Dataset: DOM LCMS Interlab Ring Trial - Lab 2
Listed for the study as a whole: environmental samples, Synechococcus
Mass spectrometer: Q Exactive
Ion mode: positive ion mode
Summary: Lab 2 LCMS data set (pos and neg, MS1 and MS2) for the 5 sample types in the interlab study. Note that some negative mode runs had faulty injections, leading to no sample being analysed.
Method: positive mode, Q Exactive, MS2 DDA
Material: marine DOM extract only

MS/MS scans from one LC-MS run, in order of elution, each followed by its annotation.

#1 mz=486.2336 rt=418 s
97.0651 100 C6H9O+
99.0443 71 C5H7O2+
113.0600 56 C6H9O2+
123.0806 77
331.1545 55
359.1487 67 C20H23O6+ loss of C3H13NO4
377.1609 55 C20H25O7+ loss of C3H11NO3
419.1707 77 C22H27O8+ loss of CH9NO2
437.1874 78
451.1963 80 C23H31O9+ loss of H2O + NH3
Composition C23H36NO10+; not identified further. Estimated probability 0.98.

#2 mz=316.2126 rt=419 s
95.0494 63 C6H7O+
97.0651 19 C6H9O+
111.0443 18 C6H7O2+
155.1067 63 C9H15O2+ loss of C7H15NO3
189.1271 26 C13H17O+ loss of C3H13NO4
207.1380 27 C13H19O2+ loss of C3H11NO3
231.1382 51 C15H19O2+ loss of CH11NO3
249.1486 100 C15H21O3+ loss of CH9NO2
263.1643 20 C16H23O3+ loss of 2 H2O + NH3
281.1748 40 C16H25O4+ loss of H2O + NH3
Composition C16H30NO5+; not identified further. Estimated probability 1.00.

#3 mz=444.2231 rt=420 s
123.0805 37
234.1127 100 C13H16NO3+
317.1389 44 C18H21O5+ loss of C3H13NO4
335.1121 32
335.1495 32 C18H23O6+ loss of C3H11NO3
349.1653 45 C19H25O6+ loss of C2H9NO3
377.1592 51 C20H25O7+ loss of CH9NO2
395.1742 57
409.1850 40 C21H29O8+ loss of H2O + NH3
427.1935 50
Composition C21H34NO9+; not identified further. Estimated probability 0.99.

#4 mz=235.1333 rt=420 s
119.0858 17 C9H11+ loss of C5H8O3
123.0805 16
133.1012 15 C10H13+ loss of C4H6O3
171.1168 15 C13H15+ loss of CH2O2 + H2O
175.0754 17 C11H11O2+ loss of C3H8O
175.1118 32 C12H15O+ loss of C2H4O2
189.1274 25 C13H17O+ loss of CH2O2
207.1381 25 C13H19O2+ loss of CO
217.1226 36 C14H17O2+ loss of H2O
235.1325 100 precursor
Composition C14H19O3+; not identified further. Estimated probability 1.00.

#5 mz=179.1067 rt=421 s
91.0544 26 C7H7+ loss of C4H8O2
95.0494 10 C6H7O+ loss of C5H8O
105.0702 16 C8H9+ loss of C3H6O2
119.0856 21 C9H11+ loss of C2H4O2
133.1012 85 C10H13+ loss of CH2O2
137.0960 23
143.0856 18 C11H11+ loss of 2 H2O
151.1118 30 C10H15O+ loss of CO
161.0961 81 C11H13O+ loss of H2O
179.1065 100 precursor
Composition C11H15O2+; not identified further. May be an in-source fragment. Estimated probability 1.00.

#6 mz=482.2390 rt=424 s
95.0858 38 C7H11+
97.0652 100 C6H9O+
99.0444 59 C5H7O2+
101.0601 44 C5H9O2+
109.0650 38 C7H9O+
113.0600 43 C6H9O2+
115.0758 36 C6H11O2+
415.1760 39 C23H27O7+ loss of CH9NO2
447.2028 36 C24H31O8+ loss of H2O + NH3
465.2179 42
Composition C24H36NO9+; not identified further. Estimated probability 0.99.

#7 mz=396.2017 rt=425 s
95.0858 88 C7H11+
145.1012 37 C11H13+
201.0909 38 C13H13O2+ loss of C7H17NO5
217.1224 30 C14H17O2+ loss of C6H13NO5
262.1439 64 C15H20NO3+ loss of C5H10O4
276.1595 77 C16H22NO3+ loss of C4H8O4
294.1703 37 C16H24NO4+ loss of C4H6O3
336.1810 100 C18H26NO5+ loss of C2H4O2
347.1494 28 C19H23O6+ loss of CH7NO
379.1750 39 C20H27O7+ loss of NH3
Composition C20H30NO7+; not identified further. Likely class: Carboxylic acids and derivatives. Estimated probability 1.00.

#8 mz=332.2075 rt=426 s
111.0444 6 C6H7O2+
149.0598 13 C9H9O2+ loss of C7H21NO4
169.0858 9 C9H13O3+ loss of C7H17NO3
187.1116 8 C13H15O+ loss of C3H15NO5
205.1224 36 C13H17O2+ loss of C3H13NO4
215.1071 6 C14H15O2+ loss of C2H15NO4
233.1174 77 C14H17O3+ loss of C2H13NO3
251.1279 25 C14H19O4+ loss of C2H11NO2
265.1436 100 C15H21O4+ loss of CH9NO2
297.1699 10 C16H25O5+ loss of H2O + NH3
Ion C16H30NO6+, likely [M+NH4]+ of C16H26O6; structure open. Estimated probability 0.96.

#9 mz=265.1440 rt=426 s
81.0701 18 C6H9+ loss of C9H12O4
125.0599 19 C7H9O2+ loss of C8H12O2
149.0598 51 C9H9O2+ loss of C6H12O2
187.1116 24 C13H15O+ loss of C2H6O3
191.1064 17 C12H15O2+ loss of C3H6O2
205.1224 77 C13H17O2+ loss of C2H4O2
215.1067 21 C14H15O2+ loss of CH6O2
233.1174 100 C14H17O3+ loss of CH4O
251.1281 22 C14H19O4+ loss of CH2
265.1438 71 precursor
Composition C15H21O4+; not identified further. Estimated probability 1.00.

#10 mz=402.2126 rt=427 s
97.0651 69 C6H9O+
99.0444 61 C5H7O2+
113.0599 100 C6H9O2+
123.0807 82
159.0651 67 C7H11O4+
275.1275 58 C16H19O4+ loss of C3H13NO4
293.1382 62 C16H21O5+ loss of C3H11NO3
307.1541 77 C17H23O5+ loss of C2H9NO3
335.1489 72 C18H23O6+ loss of CH9NO2
353.1595 82 C18H25O7+ loss of CH7NO
Ion C19H32NO8+, likely [M+NH4]+ of C19H28O8; structure open. Estimated probability 0.94.

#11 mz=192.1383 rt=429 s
72.0444 3
91.0544 2
100.0246 3
100.0761 6 C5H10NO+ loss of C7H8
119.0493 89 C8H7O+ loss of C4H11N
128.0193 24
146.0300 10
151.0354 6
192.1382 100 precursor
Composition C12H18NO+; not identified further. Likely class: Benzene and substituted derivatives. Estimated probability 1.00.

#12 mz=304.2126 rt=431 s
81.0700 26 C6H9+
95.0858 33 C7H11+
127.0755 28 C7H11O2+ loss of C8H19NO3
173.1325 84 C13H17+ loss of C2H13NO5
191.1429 92 C13H19O+ loss of C2H11NO4
209.1536 34 C13H21O2+ loss of C2H9NO3
223.1695 100 C14H23O2+ loss of CH7NO3
237.1487 29 C14H21O3+ loss of CH9NO2
269.1749 25 C15H25O4+ loss of H2O + NH3
290.0663 44
Ion C15H30NO5+, likely [M+NH4]+ of C15H26O5; structure open. Estimated probability 0.97.
